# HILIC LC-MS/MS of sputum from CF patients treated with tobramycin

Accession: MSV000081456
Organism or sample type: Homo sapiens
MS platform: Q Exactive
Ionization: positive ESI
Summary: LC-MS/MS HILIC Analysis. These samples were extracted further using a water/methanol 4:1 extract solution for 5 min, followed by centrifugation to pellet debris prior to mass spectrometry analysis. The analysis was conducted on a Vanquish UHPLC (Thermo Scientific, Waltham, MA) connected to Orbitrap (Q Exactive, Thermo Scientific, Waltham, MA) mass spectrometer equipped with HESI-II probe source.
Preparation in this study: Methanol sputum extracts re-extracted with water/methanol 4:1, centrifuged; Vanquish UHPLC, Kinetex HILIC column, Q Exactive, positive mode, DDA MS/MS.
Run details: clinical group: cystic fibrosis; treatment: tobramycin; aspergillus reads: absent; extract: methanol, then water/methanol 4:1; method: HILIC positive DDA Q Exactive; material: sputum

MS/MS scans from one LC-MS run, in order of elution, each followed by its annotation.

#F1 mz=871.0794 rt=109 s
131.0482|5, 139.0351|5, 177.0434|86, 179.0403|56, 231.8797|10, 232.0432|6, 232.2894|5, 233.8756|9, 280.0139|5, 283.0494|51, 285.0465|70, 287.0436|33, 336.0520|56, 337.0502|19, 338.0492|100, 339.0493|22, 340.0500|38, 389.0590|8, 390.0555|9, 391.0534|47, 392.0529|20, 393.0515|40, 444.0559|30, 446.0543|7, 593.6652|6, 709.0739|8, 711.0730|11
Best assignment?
No annotation.

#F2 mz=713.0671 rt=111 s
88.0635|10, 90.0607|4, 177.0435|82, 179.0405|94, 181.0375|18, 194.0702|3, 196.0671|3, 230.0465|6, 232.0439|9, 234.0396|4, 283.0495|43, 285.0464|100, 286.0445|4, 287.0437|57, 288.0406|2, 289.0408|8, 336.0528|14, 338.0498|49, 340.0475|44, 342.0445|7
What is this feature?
Not annotated.

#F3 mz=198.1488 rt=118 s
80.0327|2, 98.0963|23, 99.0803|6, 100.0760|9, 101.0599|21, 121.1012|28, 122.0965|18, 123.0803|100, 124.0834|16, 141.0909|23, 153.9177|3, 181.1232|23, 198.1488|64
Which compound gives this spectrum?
Ion formula C11H20NO2+; adduct and structure open. Estimated probability 1.00.
Peaks: 98.0963: C6H12N+; 99.0803: C6H11O+ loss of C5H9NO; 100.0760: C5H10NO+ loss of C6H10O; 101.0599: C5H9O2+ loss of C6H11N; 121.1012: C9H13+ loss of C2H7NO2; 122.0965: C8H12N+ loss of C3H8O2; 123.0803: C8H11O+ loss of C3H9NO; 141.0909: C8H13O2+ loss of C3H7N; 181.1232: C11H17O2+ loss of NH3; 198.1488: C11H20NO2+ precursor

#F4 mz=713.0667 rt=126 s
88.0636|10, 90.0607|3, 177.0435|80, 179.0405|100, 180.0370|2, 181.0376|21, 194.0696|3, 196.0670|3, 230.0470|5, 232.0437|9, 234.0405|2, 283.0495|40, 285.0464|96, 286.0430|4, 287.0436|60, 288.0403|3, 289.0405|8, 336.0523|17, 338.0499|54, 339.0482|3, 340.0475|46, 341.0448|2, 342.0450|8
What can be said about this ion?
No annotation.

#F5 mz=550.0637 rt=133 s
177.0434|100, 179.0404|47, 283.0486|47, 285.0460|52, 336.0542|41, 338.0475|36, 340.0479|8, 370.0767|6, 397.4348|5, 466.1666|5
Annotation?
No confident match or formula.

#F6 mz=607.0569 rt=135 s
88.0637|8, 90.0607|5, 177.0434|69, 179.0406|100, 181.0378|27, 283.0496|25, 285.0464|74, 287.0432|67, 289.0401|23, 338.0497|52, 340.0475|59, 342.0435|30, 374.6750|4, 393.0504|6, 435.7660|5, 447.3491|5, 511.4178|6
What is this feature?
Not annotated.

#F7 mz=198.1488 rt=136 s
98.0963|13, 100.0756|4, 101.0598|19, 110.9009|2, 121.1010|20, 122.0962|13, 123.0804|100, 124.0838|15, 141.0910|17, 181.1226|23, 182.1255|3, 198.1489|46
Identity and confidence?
Ion formula C11H20NO2+; adduct and structure open. Estimated probability 1.00.
Peaks: 98.0963: C6H12N+; 100.0756: C5H10NO+ loss of C6H10O; 101.0598: C5H9O2+ loss of C6H11N; 121.1010: C9H13+ loss of C2H7NO2; 122.0962: C8H12N+ loss of C3H8O2; 123.0804: C8H11O+ loss of C3H9NO; 141.0910: C8H13O2+ loss of C3H7N; 181.1226: C11H17O2+ loss of NH3; 198.1489: C11H20NO2+ precursor

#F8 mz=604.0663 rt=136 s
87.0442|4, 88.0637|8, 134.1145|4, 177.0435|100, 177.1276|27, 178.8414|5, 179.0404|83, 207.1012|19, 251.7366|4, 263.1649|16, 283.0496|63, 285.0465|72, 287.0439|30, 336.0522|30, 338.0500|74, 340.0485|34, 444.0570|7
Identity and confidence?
No confident match or formula.

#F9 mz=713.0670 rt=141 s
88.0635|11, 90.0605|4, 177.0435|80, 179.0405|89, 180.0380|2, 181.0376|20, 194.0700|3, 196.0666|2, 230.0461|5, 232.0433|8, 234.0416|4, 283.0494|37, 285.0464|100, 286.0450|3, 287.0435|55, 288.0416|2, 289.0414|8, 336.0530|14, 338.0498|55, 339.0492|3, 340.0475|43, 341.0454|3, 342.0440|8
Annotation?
Unassigned.

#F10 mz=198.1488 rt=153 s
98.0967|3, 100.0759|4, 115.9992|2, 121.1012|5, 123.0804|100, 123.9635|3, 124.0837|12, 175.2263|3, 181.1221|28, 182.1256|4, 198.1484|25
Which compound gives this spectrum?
Ion formula C11H20NO2+; adduct and structure open. Estimated probability 0.99.
Peaks: 100.0759: C5H10NO+ loss of C6H10O; 121.1012: C9H13+ loss of C2H7NO2; 123.0804: C8H11O+ loss of C3H9NO; 181.1221: C11H17O2+ loss of NH3; 198.1484: C11H20NO2+ precursor

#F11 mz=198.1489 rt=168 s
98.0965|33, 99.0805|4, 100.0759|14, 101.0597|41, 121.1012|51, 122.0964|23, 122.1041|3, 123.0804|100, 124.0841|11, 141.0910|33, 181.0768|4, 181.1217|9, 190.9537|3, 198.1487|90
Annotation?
Ion formula C11H20NO2+; adduct and structure open. Estimated probability 1.00.
Peaks: 98.0965: C6H12N+; 100.0759: C5H10NO+ loss of C6H10O; 101.0597: C5H9O2+ loss of C6H11N; 121.1012: C9H13+ loss of C2H7NO2; 122.0964: C8H12N+ loss of C3H8O2; 123.0804: C8H11O+ loss of C3H9NO; 141.0910: C8H13O2+ loss of C3H7N; 181.1217: C11H17O2+ loss of NH3; 198.1487: C11H20NO2+ precursor

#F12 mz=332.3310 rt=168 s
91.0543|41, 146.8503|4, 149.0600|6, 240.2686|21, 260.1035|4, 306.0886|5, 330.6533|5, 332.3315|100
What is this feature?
Ion formula C23H42N+; adduct and structure open. Estimated probability 1.00.
Peaks: 91.0543: C7H7+; 240.2686: C16H34N+ loss of C7H8; 332.3315: C23H42N+ precursor
